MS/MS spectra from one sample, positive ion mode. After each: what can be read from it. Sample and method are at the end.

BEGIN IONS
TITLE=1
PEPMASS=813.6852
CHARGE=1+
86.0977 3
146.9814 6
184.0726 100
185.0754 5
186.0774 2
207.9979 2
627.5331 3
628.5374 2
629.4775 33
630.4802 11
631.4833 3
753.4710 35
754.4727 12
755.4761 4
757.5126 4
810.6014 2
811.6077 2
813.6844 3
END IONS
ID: Lipid SM 42:2;O2 (C47H93N2O6P, [M+H]+); chains and positions are not fixed. Retention time: 8.4 min.

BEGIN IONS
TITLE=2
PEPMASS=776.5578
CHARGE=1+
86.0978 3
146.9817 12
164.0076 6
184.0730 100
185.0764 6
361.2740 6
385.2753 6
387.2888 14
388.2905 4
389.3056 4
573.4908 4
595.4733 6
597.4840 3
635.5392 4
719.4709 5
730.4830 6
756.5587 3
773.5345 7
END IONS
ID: Ion formula C45H79NO7P+; adduct and structure open. Likely class: Glycerophospholipids. Retention time: 8.8 min.
Fragment ions: 635.5392 C43H71O3+ (C2H8NO4P lost); 595.4733 C39H63O4+ (C6H16NO3P lost); 389.3056 C25H41O3+; 387.2888 C25H39O3+; 361.2740 C23H37O3+

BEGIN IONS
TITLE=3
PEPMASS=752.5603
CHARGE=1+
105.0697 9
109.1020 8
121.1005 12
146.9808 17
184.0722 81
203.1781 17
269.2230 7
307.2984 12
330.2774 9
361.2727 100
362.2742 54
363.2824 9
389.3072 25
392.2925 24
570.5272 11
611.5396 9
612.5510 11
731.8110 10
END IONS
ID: Ion formula C43H79NO7P+; adduct and structure open. Likely class: Glycerophospholipids. Retention time: 10.2 min.
Fragment ions: 612.5510 C37H75NO3P+ (C6H4O4 lost); 611.5396 C41H71O3+ (C2H8NO4P lost); 361.2727 C23H37O3+; 330.2774 C22H36NO+; 307.2984 C21H39O+; 203.1781 C15H23+; 121.1005 C9H13+; 109.1020 C8H13+; 105.0697 C8H9+

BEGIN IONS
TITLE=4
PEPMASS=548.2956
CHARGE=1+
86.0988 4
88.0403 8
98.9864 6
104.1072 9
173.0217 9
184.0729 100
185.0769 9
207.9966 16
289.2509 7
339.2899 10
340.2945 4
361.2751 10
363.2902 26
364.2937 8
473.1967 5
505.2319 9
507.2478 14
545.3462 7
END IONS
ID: C26H47NO9P+; most likely C26H46NO9P as [M+H]+. No structure assigned. Likely class: Glycerophospholipids. Retention time: 6.4 min.
Fragment ions: 363.2902 C23H39O3+ (C3H8NO6P lost); 361.2751 C23H37O3+ (C3H10NO6P lost); 339.2899 C21H39O3+; 289.2509 C20H33O+; 173.0217 C3H10O6P+; 104.1072 C5H14NO+

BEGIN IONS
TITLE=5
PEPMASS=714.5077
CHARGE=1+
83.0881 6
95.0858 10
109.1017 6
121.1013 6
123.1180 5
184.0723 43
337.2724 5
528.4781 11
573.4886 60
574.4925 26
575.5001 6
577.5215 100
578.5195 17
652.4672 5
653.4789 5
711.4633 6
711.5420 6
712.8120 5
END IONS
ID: Ion formula C39H73NO8P+; adduct and structure open. Likely class: Glycerophospholipids. Retention time: 9.9 min.
Fragment ions: 652.4672 C37H67NO6P+ (C2H6O2 lost); 577.5215 C37H69O4+ (C2H4NO4P lost); 575.5001 C37H67O4+ (C2H6NO4P lost); 573.4886 C37H65O4+ (C2H8NO4P lost); 528.4781 C35H62NO2+ (C4H11O6P lost); 337.2724 C21H37O3+; 121.1013 C9H13+; 109.1017 C8H13+; 95.0858 C7H11+

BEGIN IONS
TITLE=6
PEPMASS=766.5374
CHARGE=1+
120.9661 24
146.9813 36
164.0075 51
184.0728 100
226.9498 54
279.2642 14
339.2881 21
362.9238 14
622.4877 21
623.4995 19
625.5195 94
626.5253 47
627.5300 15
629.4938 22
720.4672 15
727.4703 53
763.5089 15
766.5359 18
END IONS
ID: Ion formula C43H77NO8P+; adduct and structure open. Likely class: Glycerophospholipids. Retention time: 12.2 min.
Fragment ions: 766.5359 C43H77NO8P+ (precursor); 720.4672 C41H69O8P+•; 629.4938 C39H68NO3P+•; 625.5195 C41H69O4+ (C2H8NO4P lost); 339.2881 C21H39O3+

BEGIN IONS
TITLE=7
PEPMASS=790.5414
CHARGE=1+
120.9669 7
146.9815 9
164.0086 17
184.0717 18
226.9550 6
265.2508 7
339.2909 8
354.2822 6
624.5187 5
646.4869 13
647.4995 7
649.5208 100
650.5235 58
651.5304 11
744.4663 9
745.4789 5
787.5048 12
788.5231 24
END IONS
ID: Ion formula C45H77NO8P+; adduct and structure open. Likely class: Glycerophospholipids. Retention time: 10.3 min.
Fragment ions: 745.4789 C43H70O8P+ (C2H7N lost); 651.5304 C43H71O4+ (C2H6NO4P lost); 649.5208 C43H69O4+ (C2H8NO4P lost); 339.2909 C21H39O3+; 265.2508 C18H33O+

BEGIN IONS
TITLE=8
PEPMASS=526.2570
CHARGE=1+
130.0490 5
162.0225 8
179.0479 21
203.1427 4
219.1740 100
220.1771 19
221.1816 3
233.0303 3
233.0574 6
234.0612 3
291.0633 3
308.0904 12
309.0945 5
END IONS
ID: C25H40N3O7S+; most likely C25H39N3O7S as [M+H]+. No structure assigned. Likely class: Carboxylic acids and derivatives. Retention time: 4.6 min.
Fragment ions: 308.0904 C10H18N3O6S+; 233.0574 C8H13N2O4S+; 219.1740 C15H23O+; 203.1427 C14H19O+; 162.0225 C5H8NO3S+; 130.0490 C5H8NO3+
Possible structures for C25H39N3O7S [M+H]+ (probability): CC(C)(C)c1cc(CSCC(NC(=O)CCC(N)C(=O)O)C(=O)NCC(=O)O)cc(C(C)(C)C)c1O: 0.30; not listed: 0.70

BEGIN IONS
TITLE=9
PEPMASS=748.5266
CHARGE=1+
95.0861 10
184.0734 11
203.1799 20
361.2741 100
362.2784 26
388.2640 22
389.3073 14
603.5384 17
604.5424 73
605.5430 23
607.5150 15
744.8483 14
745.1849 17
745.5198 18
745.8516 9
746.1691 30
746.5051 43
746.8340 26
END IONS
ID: Ion formula C43H75NO7P+; adduct and structure open. Likely class: Glycerophospholipids. Retention time: 10.2 min.
Fragment ions: 604.5424 C42H70NO+ (CH5O6P lost); 603.5384 C42H69NO+•; 388.2640 C27H34NO+; 361.2741 C23H37O3+; 203.1799 C15H23+; 95.0861 C7H11+

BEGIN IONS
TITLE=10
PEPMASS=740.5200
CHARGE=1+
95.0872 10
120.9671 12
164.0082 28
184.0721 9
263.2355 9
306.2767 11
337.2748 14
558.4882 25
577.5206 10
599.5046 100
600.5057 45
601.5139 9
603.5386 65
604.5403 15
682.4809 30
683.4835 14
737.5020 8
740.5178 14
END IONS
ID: Ion formula C41H75NO8P+; adduct and structure open. Likely class: Glycerophospholipids. Retention time: 10.0 min.
Fragment ions: 682.4809 C38H69NO7P+ (C3H6O lost); 599.5046 C39H67O4+ (C2H8NO4P lost); 577.5206 C37H69O4+ (C4H6NO4P lost); 558.4882 C36H64NO3+ (C5H11O5P lost); 337.2748 C21H37O3+; 263.2355 C18H31O+

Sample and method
Sample origin: Mus musculus
MS platform: impact
Preparation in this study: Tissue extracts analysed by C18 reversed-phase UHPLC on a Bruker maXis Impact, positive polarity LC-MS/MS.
Material: cervix
Method: C18 RP-UHPLC positive maXis Impact
Treatment: Candida colonization
Tags: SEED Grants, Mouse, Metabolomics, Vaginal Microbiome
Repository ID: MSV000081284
